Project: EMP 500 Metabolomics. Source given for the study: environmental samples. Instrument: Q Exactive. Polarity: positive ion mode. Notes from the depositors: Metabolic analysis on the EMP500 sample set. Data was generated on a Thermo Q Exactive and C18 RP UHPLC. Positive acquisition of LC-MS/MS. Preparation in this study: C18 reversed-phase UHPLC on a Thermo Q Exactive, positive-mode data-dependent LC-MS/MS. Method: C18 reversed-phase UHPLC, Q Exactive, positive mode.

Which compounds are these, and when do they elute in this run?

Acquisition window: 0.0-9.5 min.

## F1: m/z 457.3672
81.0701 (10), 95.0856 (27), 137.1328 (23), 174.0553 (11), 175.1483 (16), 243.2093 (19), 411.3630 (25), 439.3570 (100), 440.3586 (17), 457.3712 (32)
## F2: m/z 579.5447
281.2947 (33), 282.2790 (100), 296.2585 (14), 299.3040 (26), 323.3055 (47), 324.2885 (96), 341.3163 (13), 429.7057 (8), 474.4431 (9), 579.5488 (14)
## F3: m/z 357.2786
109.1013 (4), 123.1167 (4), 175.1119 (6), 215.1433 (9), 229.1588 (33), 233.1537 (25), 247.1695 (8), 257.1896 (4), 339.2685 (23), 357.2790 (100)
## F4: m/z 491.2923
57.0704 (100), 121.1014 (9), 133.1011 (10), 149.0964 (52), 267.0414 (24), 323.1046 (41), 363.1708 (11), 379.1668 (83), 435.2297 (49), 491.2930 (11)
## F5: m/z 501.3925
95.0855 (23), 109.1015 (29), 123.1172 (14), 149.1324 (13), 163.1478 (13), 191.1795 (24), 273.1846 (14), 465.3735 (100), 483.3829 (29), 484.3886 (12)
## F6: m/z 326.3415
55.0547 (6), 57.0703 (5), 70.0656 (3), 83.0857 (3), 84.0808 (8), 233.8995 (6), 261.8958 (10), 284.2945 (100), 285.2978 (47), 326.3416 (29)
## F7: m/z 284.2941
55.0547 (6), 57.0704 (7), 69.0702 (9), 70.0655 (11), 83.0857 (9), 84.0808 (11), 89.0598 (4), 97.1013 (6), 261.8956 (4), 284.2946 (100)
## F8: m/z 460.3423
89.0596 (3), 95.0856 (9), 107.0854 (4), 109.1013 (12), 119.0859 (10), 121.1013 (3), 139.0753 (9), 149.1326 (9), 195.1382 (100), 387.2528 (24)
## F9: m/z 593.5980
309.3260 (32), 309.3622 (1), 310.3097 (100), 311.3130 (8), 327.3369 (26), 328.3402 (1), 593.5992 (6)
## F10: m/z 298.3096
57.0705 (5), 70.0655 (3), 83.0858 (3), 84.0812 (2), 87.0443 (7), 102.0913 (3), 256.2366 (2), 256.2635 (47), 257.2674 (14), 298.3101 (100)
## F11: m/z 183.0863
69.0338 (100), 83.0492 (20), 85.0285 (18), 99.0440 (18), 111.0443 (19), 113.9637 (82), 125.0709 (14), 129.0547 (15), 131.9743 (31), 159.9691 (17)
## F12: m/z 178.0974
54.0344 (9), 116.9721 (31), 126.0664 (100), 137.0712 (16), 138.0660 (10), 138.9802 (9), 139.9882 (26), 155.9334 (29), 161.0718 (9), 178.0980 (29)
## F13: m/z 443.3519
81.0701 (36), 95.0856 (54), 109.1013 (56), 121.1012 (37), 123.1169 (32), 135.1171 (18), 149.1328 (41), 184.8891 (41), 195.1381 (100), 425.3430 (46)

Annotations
F1 (457.3672): Ion formula C30H49O3+; adduct and structure open. Retention time: 6.0 min.
Peak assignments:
m/z 81.0701 C6H9+
m/z 95.0856 C7H11+
m/z 137.1328 C10H17+
m/z 175.1483 C13H19+
m/z 411.3630 C29H47O+ loss of CH2O2
m/z 439.3570 C30H47O2+ loss of H2O
m/z 457.3712 precursor
F2 (579.5447): Ion C36H71N2O3+, likely [M+H]+ of C36H70N2O3; structure open. Class: Fatty Acyls. Retention time: 6.6 min.
Peak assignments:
m/z 281.2947 C18H37N2+
m/z 282.2790 C18H36NO+
m/z 296.2585 C18H34NO2+
m/z 323.3055 C20H39N2O+
m/z 341.3163 C20H41N2O2+
m/z 579.5488 precursor
Chance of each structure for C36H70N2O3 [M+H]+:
CCCCCCCCCCCCCCCC(=O)NCCN(C(C)=O)C(=O)CCCCCCCCCCCCCCC (in silico) 0.22
other 0.78
F3 (357.2786): Ion formula C24H37O2+; adduct and structure open. (p = 0.98). Retention time: 5.5 min.
Peak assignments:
m/z 109.1013 C8H13+
m/z 123.1167 C9H15+
m/z 175.1119 C12H15O+ loss of C12H22O
m/z 215.1433 C15H19O+ loss of C9H18O
m/z 229.1588 C16H21O+ loss of C8H16O
m/z 233.1537 C15H21O2+ loss of C9H16
m/z 247.1695 C16H23O2+ loss of C8H14
m/z 257.1896 C18H25O+ loss of C6H12O
m/z 339.2685 C24H35O+ loss of H2O
m/z 357.2790 precursor
F4 (491.2923): Ion C28H44O5P+, likely [M+H]+ of C28H43O5P; structure open. (p = 0.95). Retention time: 5.8 min.
Peak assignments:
m/z 57.0704 C4H9+
m/z 121.1014 C9H13+
m/z 133.1011 C10H13+
m/z 149.0964 C10H13O+
m/z 267.0414 C12H12O5P+
m/z 323.1046 C16H20O5P+ loss of C12H24
m/z 363.1708 C20H28O4P+ loss of C8H16O
m/z 379.1668 C20H28O5P+ loss of C8H16
m/z 435.2297 C24H36O5P+ loss of C4H8
m/z 491.2930 precursor
F5 (501.3925): Tentative composition C32H53O4+. (p = 0.51). Retention time: 5.6 min.
Peak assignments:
m/z 95.0855 C7H11+
m/z 109.1015 C8H13+
m/z 123.1172 C9H15+
m/z 149.1324 C11H17+
m/z 163.1478 C12H19+
m/z 191.1795 C14H23+
m/z 273.1846 C18H25O2+
m/z 465.3735 C32H49O2+ loss of 2 H2O
m/z 483.3829 C32H51O3+ loss of H2O
F6 (326.3415): Ion formula C21H44NO+; adduct and structure open. Retention time: 6.2 min.
Peak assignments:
m/z 55.0547 C4H7+
m/z 57.0703 C4H9+
m/z 84.0808 C5H10N+
m/z 284.2945 C18H38NO+ loss of C3H6
m/z 326.3416 precursor
F7 (284.2941): Ion formula C18H38NO+; adduct and structure open. May be an in-source fragment. (p = 1.00). Retention time: 6.2 min.
Peak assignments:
m/z 55.0547 C4H7+
m/z 57.0704 C4H9+
m/z 69.0702 C5H9+
m/z 70.0655 C4H8N+
m/z 83.0857 C6H11+
m/z 84.0808 C5H10N+
m/z 97.1013 C7H13+ loss of C11H25NO
m/z 284.2946 precursor
F8 (460.3423): Ion formula C28H46NO4+; adduct and structure open. (p = 0.98). Retention time: 5.6 min.
Peak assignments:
m/z 95.0856 C7H11+
m/z 109.1013 C8H13+
m/z 119.0859 C9H11+
m/z 139.0753 C8H11O2+
m/z 149.1326 C11H17+
m/z 195.1382 C12H19O2+
m/z 387.2528 C24H35O4+ loss of C4H11N
F9 (593.5980): Ion formula C38H77N2O2+; adduct and structure open. Class: Fatty Acyls. (p = 1.00). Retention time: 7.1 min.
Peak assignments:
m/z 309.3260 C20H41N2+
m/z 310.3097 C20H40NO+
m/z 327.3369 C20H43N2O+
m/z 593.5992 precursor
F10 (298.3096): Ion C19H40NO+, likely [M+H]+ of C19H39NO; structure open. Class: Fatty Acyls. Retention time: 5.9 min.
Peak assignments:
m/z 57.0705 C4H9+
m/z 70.0655 C4H8N+
m/z 83.0858 C6H11+
m/z 102.0913 C5H12NO+ loss of C14H28
m/z 256.2635 C16H34NO+ loss of C3H6
m/z 298.3101 precursor
F11 (183.0863): Ion C6H15O6+, likely [M+H]+ of C6H14O6; structure open. (p = 0.99). Retention time: 6.0 min.
Peak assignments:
m/z 69.0338 C4H5O+ loss of C2H10O5
m/z 83.0492 C5H7O+ loss of CH8O5
m/z 85.0285 C4H5O2+ loss of C2H10O4
m/z 99.0440 C5H7O2+ loss of CH8O4
m/z 111.0443 C6H7O2+ loss of H8O4
m/z 129.0547 C6H9O3+ loss of 3 H2O
Chance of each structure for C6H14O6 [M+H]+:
Mannitol, OCC(O)C(O)C(O)C(O)CO 0.47
other 0.53
F12 (178.0974): Ion formula C9H12N3O+; adduct and structure open. Retention time: 6.4 min.
Peak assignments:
m/z 54.0344 C3H4N+ loss of C6H8N2O
m/z 126.0664 C5H8N3O+ loss of C4H4
m/z 137.0712 C7H9N2O+ loss of C2H3N
m/z 138.0660 C6H8N3O+ loss of C3H4
m/z 161.0718 C9H9N2O+ loss of NH3
m/z 178.0980 precursor
F13 (443.3519): Ion formula C29H47O3+; adduct and structure open. Retention time: 5.6 min.
Peak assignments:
m/z 81.0701 C6H9+
m/z 95.0856 C7H11+
m/z 109.1013 C8H13+
m/z 121.1012 C9H13+
m/z 123.1169 C9H15+
m/z 135.1171 C10H15+
m/z 149.1328 C11H17+
m/z 195.1381 C12H19O2+
m/z 425.3430 C29H45O2+ loss of H2O
